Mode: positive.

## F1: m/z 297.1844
107.086 | 9 (C8H11+)
119.086 | 14 (C9H11+)
131.086 | 35 (C10H11+)
133.101 | 16 (C10H13+)
145.101 | 51 (C11H13+)
157.101 | 12 (C12H13+)
169.101 | 7 (C13H13+)
183.116 | 6 (C14H15+)
195.117 | 17 (C15H15+)
209.132 | 14 (C16H17+)
211.148 | 14 (C16H19+)
223.148 | 8 (C17H19+)
236.156 | 6 (C18H20+•)
251.179 | 39 (C19H23+)
252.184 | 7
269.153 | 10 (C18H21O2+)
282.161 | 9 (C19H22O2+•)
297.185 | 100 (precursor)
Result: The ion is C20H25O2+. (p = 1.00). Eluted at 238 s.

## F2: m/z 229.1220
70.066 | 8
81.070 | 12 (C6H9+)
105.070 | 8 (C8H9+)
121.065 | 9 (C8H9O+)
133.065 | 10 (C9H9O+)
145.064 | 14 (C10H9O+)
147.080 | 10 (C10H11O+)
159.080 | 13 (C11H11O+)
159.117 | 14 (C12H15+)
169.101 | 9 (C13H13+)
171.117 | 8 (C13H15+)
172.088 | 8 (C12H12O+•)
183.116 | 21 (C14H15+)
185.096 | 56 (C13H13O+)
187.111 | 44 (C13H15O+)
201.127 | 36 (C14H17O+)
211.112 | 16 (C15H15O+)
229.122 | 100 (precursor)
Result: Precursor ion composition C15H17O2+; no structure assigned. Eluted at 238 s.

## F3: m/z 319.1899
81.070 | 17 (C6H9+)
93.070 | 10 (C7H9+)
95.086 | 25 (C7H11+)
105.070 | 12 (C8H9+)
107.086 | 17 (C8H11+)
109.101 | 18 (C8H13+)
121.101 | 10 (C9H13+)
133.101 | 26 (C10H13+)
145.101 | 11 (C11H13+)
147.117 | 16 (C11H15+)
157.100 | 11 (C12H13+)
171.117 | 20 (C13H15+)
194.117 | 20
227.179 | 75 (C17H23+)
255.174 | 41 (C18H23O+)
273.185 | 100 (C18H25O2+)
301.180 | 12 (C19H25O3+)
319.189 | 40 (precursor)
Result: C19H27O4+; most likely C19H26O4 as [M+H]+. No structure assigned. (p = 0.93). Eluted at 239 s.

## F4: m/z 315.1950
95.086 | 12 (C7H11+)
107.086 | 11 (C8H11+)
109.101 | 10 (C8H13+)
121.101 | 13 (C9H13+)
129.070 | 10 (C10H9+)
133.101 | 11 (C10H13+)
145.101 | 19 (C11H13+)
147.080 | 70 (C10H11O+)
147.116 | 13 (C11H15+)
149.096 | 12 (C10H13O+)
157.101 | 13 (C12H13+)
175.112 | 55 (C12H15O+)
195.117 | 10 (C15H15+)
251.179 | 29 (C19H23+)
269.190 | 77 (C19H25O+)
297.185 | 18 (C20H25O2+)
297.221 | 13
315.195 | 100 (precursor)
Result: The ion is C20H27O3+. (p = 1.00). Eluted at 239 s.

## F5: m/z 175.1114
56.965 | 10
91.055 | 10 (C7H7+)
105.070 | 12 (C8H9+)
117.070 | 8 (C9H9+)
119.086 | 21 (C9H11+)
128.062 | 8
129.070 | 100 (C10H9+)
130.073 | 5
131.085 | 5 (C10H11+)
133.101 | 12 (C10H13+)
142.078 | 16 (C11H10+•)
145.101 | 9 (C11H13+)
147.080 | 5 (C10H11O+)
147.117 | 9 (C11H15+)
152.049 | 6
157.101 | 44 (C12H13+)
161.054 | 9
175.111 | 87 (precursor)
Result: The ion is C12H15O+. (p = 1.00). Eluted at 239 s.

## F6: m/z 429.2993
81.070 | 45 (C6H9+)
93.070 | 24 (C7H9+)
95.086 | 38 (C7H11+)
107.086 | 36 (C8H11+)
109.101 | 39 (C8H13+)
121.101 | 21 (C9H13+)
131.086 | 24 (C10H11+)
133.101 | 27 (C10H13+)
135.117 | 27 (C10H15+)
145.101 | 33 (C11H13+)
147.117 | 25 (C11H15+)
157.101 | 29 (C12H13+)
159.117 | 46 (C12H15+)
171.117 | 21 (C13H15+)
183.116 | 32 (C14H15+)
199.147 | 26 (C15H19+)
411.289 | 100 (C27H39O3+)
429.302 | 81 (precursor)
Result: The ion is C27H41O4+. (p = 1.00). Eluted at 240 s.

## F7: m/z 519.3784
81.070 | 15 (C6H9+)
84.081 | 81 (C5H10N+)
95.086 | 12 (C7H11+)
107.086 | 10 (C8H11+)
129.102 | 19 (C6H13N2O+)
133.101 | 9 (C10H13+)
145.101 | 12 (C11H13+)
147.114 | 13
159.117 | 22 (C12H15+)
161.132 | 11 (C12H17+)
199.148 | 13 (C15H19+)
255.211 | 19 (C19H27+)
309.257 | 15
319.243 | 10
337.252 | 12
483.357 | 17 (C30H47N2O3+)
501.369 | 26 (C30H49N2O4+)
519.380 | 100 (precursor)
Result: The ion is C30H51N2O5+. Class: Steroids and steroid derivatives. (p = 0.99). Eluted at 241 s.

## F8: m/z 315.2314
93.070 | 16 (C7H9+)
95.086 | 18 (C7H11+)
107.086 | 25 (C8H11+)
109.101 | 23 (C8H13+)
119.086 | 25 (C9H11+)
121.101 | 28 (C9H13+)
133.101 | 17 (C10H13+)
135.117 | 24 (C10H15+)
145.101 | 26 (C11H13+)
147.080 | 27 (C10H11O+)
147.117 | 76 (C11H15+)
149.132 | 30 (C11H17+)
161.132 | 83 (C12H17+)
241.195 | 97 (C18H25+)
251.179 | 17
269.190 | 48 (C19H25O+)
297.221 | 20 (C21H29O+)
315.232 | 100 (precursor)
Result: The ion is C21H31O2+. (p = 1.00). Eluted at 242 s.

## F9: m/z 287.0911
95.086 | 5
107.049 | 100 (C7H7O+)
107.086 | 5 (C8H11+)
109.102 | 6
119.049 | 5 (C8H7O+)
123.044 | 5 (C7H7O2+)
145.102 | 5
147.044 | 11 (C9H7O2+)
159.117 | 4
165.055 | 5 (C9H9O3+)
167.034 | 8 (C8H7O4+)
181.049 | 23 (C9H9O4+)
185.044 | 6 (C8H9O5+)
213.164 | 5
241.195 | 7
269.080 | 5 (C16H13O4+)
269.189 | 8
287.092 | 17 (precursor)
Result: C16H15O5+; most likely C16H14O5 as [M+H]+. No structure assigned. (p = 0.84). Eluted at 245 s.

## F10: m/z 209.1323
56.966 | 5
121.065 | 3
149.060 | 4
153.070 | 4 (C12H9+)
165.070 | 5 (C13H9+)
167.085 | 55 (C13H11+)
168.088 | 4
179.085 | 7 (C14H11+)
180.093 | 11 (C14H12+•)
181.101 | 17 (C14H13+)
194.109 | 11 (C15H14+•)
209.132 | 100 (precursor)
Result: The ion is C16H17+. (p = 0.99). Eluted at 245 s.

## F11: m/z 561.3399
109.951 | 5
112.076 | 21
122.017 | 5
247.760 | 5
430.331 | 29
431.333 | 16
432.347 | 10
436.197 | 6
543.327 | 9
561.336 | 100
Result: No annotation. Eluted at 246 s.

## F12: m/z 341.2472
81.071 | 15 (C6H9+)
93.070 | 8 (C7H9+)
95.086 | 9 (C7H11+)
105.070 | 9 (C8H9+)
107.086 | 11 (C8H11+)
119.086 | 11 (C9H11+)
121.101 | 8 (C9H13+)
133.101 | 12 (C10H13+)
135.117 | 7 (C10H15+)
145.101 | 14 (C11H13+)
147.117 | 14 (C11H15+)
159.117 | 21 (C12H15+)
161.132 | 16 (C12H17+)
173.132 | 13 (C13H17+)
199.148 | 15 (C15H19+)
281.226 | 16 (C21H29+)
323.237 | 14 (C23H31O+)
341.247 | 100 (precursor)
Result: The ion is C23H33O2+. (p = 1.00). Eluted at 246 s.

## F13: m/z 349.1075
81.070 | 4 (C6H9+)
93.070 | 3 (C7H9+)
95.086 | 4 (C7H11+)
107.086 | 4 (C8H11+)
121.065 | 3 (C8H9O+)
121.101 | 4 (C9H13+)
145.101 | 4 (C11H13+)
147.116 | 4 (C11H15+)
159.117 | 4 (C12H15+)
229.122 | 4 (C15H17O2+)
247.132 | 5 (C15H19O3+)
267.174 | 4
269.115 | 18 (C15H18NaO3+)
285.185 | 9
303.194 | 6
331.190 | 13
331.226 | 3
349.108 | 100 (precursor)
Result: C16H22NaO5S+; most likely C16H22O5S as [M+Na]+. No structure assigned. (p = 0.91). Eluted at 247 s.

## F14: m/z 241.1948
81.071 | 8 (C6H9+)
93.070 | 7 (C7H9+)
95.086 | 7 (C7H11+)
107.086 | 7 (C8H11+)
109.101 | 8 (C8H13+)
119.086 | 9 (C9H11+)
131.085 | 11 (C10H11+)
133.101 | 8 (C10H13+)
143.085 | 6 (C11H11+)
145.101 | 11 (C11H13+)
157.101 | 11 (C12H13+)
159.117 | 12 (C12H15+)
171.117 | 15 (C13H15+)
185.132 | 12 (C14H17+)
195.104 | 6
199.148 | 7 (C15H19+)
213.164 | 6 (C16H21+)
241.195 | 100 (precursor)
Result: The ion is C18H25+. (p = 0.99). Eluted at 248 s.

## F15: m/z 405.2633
81.070 | 21 (C6H9+)
93.070 | 18 (C7H9+)
95.086 | 30 (C7H11+)
105.070 | 20 (C8H9+)
119.086 | 18 (C9H11+)
121.102 | 19 (C9H13+)
133.102 | 23 (C10H13+)
145.101 | 24 (C11H13+)
147.117 | 25 (C11H15+)
157.101 | 30 (C12H13+)
159.117 | 27 (C12H15+)
253.195 | 34 (C19H25+)
323.236 | 22
333.223 | 27
351.231 | 70 (C24H31O2+)
369.242 | 94 (C24H33O3+)
387.252 | 100 (C24H35O4+)
405.266 | 74 (precursor)
Result: C24H37O5+; most likely C24H36O5 as [M+H]+. No structure assigned. (p = 0.82). Eluted at 248 s.
Possible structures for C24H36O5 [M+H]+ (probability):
- 12alpha-hydroxy-3,7-diketocholanic acid, CC(CCC(=O)O)C1CCC2C3C(=O)CC4CC(=O)CCC4(C)C3CC(O)C12C, p=15%
- 3alpha,12alpha-Dihydroxy-6-oxo-5beta-chol-7-en-24-oic Acid, CC(CCC(=O)O)C1CCC2C3=CC(=O)C4CC(O)CCC4(C)C3CC(O)C21C, p=9%
- 6,7-diketolithocholic acid, CC(CCC(=O)O)C1CCC2C3C(=O)C(=O)C4CC(O)CCC4(C)C3CCC12C, p=4%
- 3alpha-Hydroxy-1,7-dioxo-5beta-cholan-24-oic Acid, CC(CCC(=O)O)C1CCC2C3C(=O)CC4CC(O)CC(=O)C4(C)C3CCC12C, p=4%
- 2beta,3beta-Dihydroxy-6-oxo-5alpha-chol-7-en-24-oic acid, CC(CCC(=O)O)C1CCC2C3=CC(=O)C4CC(O)C(O)CC4(C)C3CCC21C, p=3%
- something else, p=65%

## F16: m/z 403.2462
81.070 | 2 (C6H9+)
93.071 | 2 (C7H9+)
95.086 | 3 (C7H11+)
105.070 | 2 (C8H9+)
107.086 | 3 (C8H11+)
109.101 | 2 (C8H13+)
121.101 | 2 (C9H13+)
133.101 | 2 (C10H13+)
157.101 | 2 (C12H13+)
159.117 | 2 (C12H15+)
171.117 | 2 (C13H15+)
215.143 | 2 (C15H19O+)
321.221 | 2 (C23H29O+)
339.232 | 2 (C23H31O2+)
349.217 | 4 (C24H29O2+)
367.227 | 8 (C24H31O3+)
385.237 | 12 (C24H33O4+)
403.246 | 100 (precursor)
Result: The ion is C24H35O5+. (p = 0.99). Eluted at 248 s.

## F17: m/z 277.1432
93.070 | 12 (C7H9+)
139.075 | 12 (C8H11O2+)
151.075 | 14 (C9H11O2+)
163.075 | 10 (C10H11O2+)
165.091 | 32 (C10H13O2+)
185.133 | 9 (C14H17+)
189.091 | 34 (C12H13O2+)
189.127 | 13 (C13H17O+)
203.106 | 26 (C13H15O2+)
203.143 | 9 (C14H19O+)
213.127 | 17 (C15H17O+)
215.106 | 26 (C14H15O2+)
217.122 | 30 (C14H17O2+)
226.099 | 11 (C15H14O2+•)
231.138 | 100 (C15H19O2+)
241.122 | 41 (C16H17O2+)
259.133 | 77 (C16H19O3+)
277.143 | 26 (precursor)
Result: C16H21O4+; most likely C16H20O4 as [M+H]+. No structure assigned. (p = 0.85). Eluted at 248 s.
Possible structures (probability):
- CC1=C(C)C(=O)C(CCC2(C)CCC(=O)O2)=C(C)C1=O as [M+H]+, p=21%
- CC(=CCC1=C(C)C(=O)C(C)=C(C)C1=O)CCC(=O)O as [M+H]+, p=16%
- Tocopheronic acid, CC1=C(C)C(=O)C(CCC(C)(O)CCC(=O)O)=C(C)C1=O as [M+H-H2O]+, p=7%
- something else, p=56%

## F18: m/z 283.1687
93.070 | 12 (C7H9+)
119.086 | 18 (C9H11+)
131.086 | 75 (C10H11+)
133.065 | 55 (C9H9O+)
134.068 | 47
143.085 | 14 (C11H11+)
145.101 | 16 (C11H13+)
149.060 | 12 (C9H9O2+)
155.086 | 13 (C12H11+)
163.075 | 20 (C10H11O2+)
181.101 | 19 (C14H13+)
195.116 | 16
209.132 | 19 (C16H17+)
222.140 | 25 (C17H18+•)
223.148 | 14 (C17H19+)
237.164 | 70 (C18H21+)
268.145 | 13
283.169 | 100 (precursor)
Result: The ion is C19H23O2+. (p = 0.99). Eluted at 252 s.

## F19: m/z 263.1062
91.055 | 5 (C7H7+)
99.044 | 5 (C5H7O2+)
107.049 | 4 (C7H7O+)
119.049 | 5 (C8H7O+)
131.049 | 4 (C9H7O+)
135.044 | 11 (C8H7O2+)
151.075 | 5
169.064 | 5 (C12H9O+)
216.145 | 6
217.101 | 9 (C17H13+)
220.088 | 4
233.096 | 4 (C17H13O+)
235.112 | 13 (C17H15O+)
244.141 | 15
245.096 | 48 (C18H13O+)
246.099 | 5
248.083 | 11 (C17H12O2+•)
263.106 | 100 (precursor)
Result: The ion is C18H15O2+. (p = 0.94). Eluted at 255 s.
Possible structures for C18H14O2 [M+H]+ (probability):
- 5,6-dihydrobenzo[a]anthracene-3,9-diol, Oc1ccc2c(c1)CCc1cc3cc(O)ccc3cc1-2, p=11%
- something else, p=89%

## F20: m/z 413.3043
81.070 | 38 (C6H9+)
83.086 | 22
95.086 | 68 (C7H11+)
107.086 | 23 (C8H11+)
109.101 | 47 (C8H13+)
131.086 | 22 (C10H11+)
133.101 | 24 (C10H13+)
145.101 | 30 (C11H13+)
147.117 | 29 (C11H15+)
157.101 | 21 (C12H13+)
159.117 | 39 (C12H15+)
211.148 | 30 (C16H19+)
253.195 | 21
269.190 | 34 (C19H25O+)
271.205 | 21
377.284 | 24 (C27H37O+)
395.294 | 87 (C27H39O2+)
413.305 | 100 (precursor)
Result: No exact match. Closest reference: 9-acetyl-17-hydroxy-10,14-dimethyl-20-oxahexacyclo[11.9.0.0<2,10>.0<4,9>.0<14, 19>.0<19,21>]docosane, CC(=O)C12CCCCC1CC1C3CC4OC45CC(O)CCC5(C)C3CCC12C ([M+H-H2O]+ 369.2788), shifted by +44.0262 (+C2H4O). Ion formula C27H41O3+. Treat the relationship as a lead only. Eluted at 255 s.

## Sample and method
Species: Rattus norvegicus
Mass spectrometer: Q Exactive
Sample: extract: methanol-water methanol-water (1:1); method: C18 reverse phase, positive mode, Q Exactive; time: time point 2; strain: Sprague Dawley; treatment: control diet; latitude and longitude as deposited: 42.06 N, 87.67 W; material: feces
Project: ONR Primary - Stool and Plasma
Accession: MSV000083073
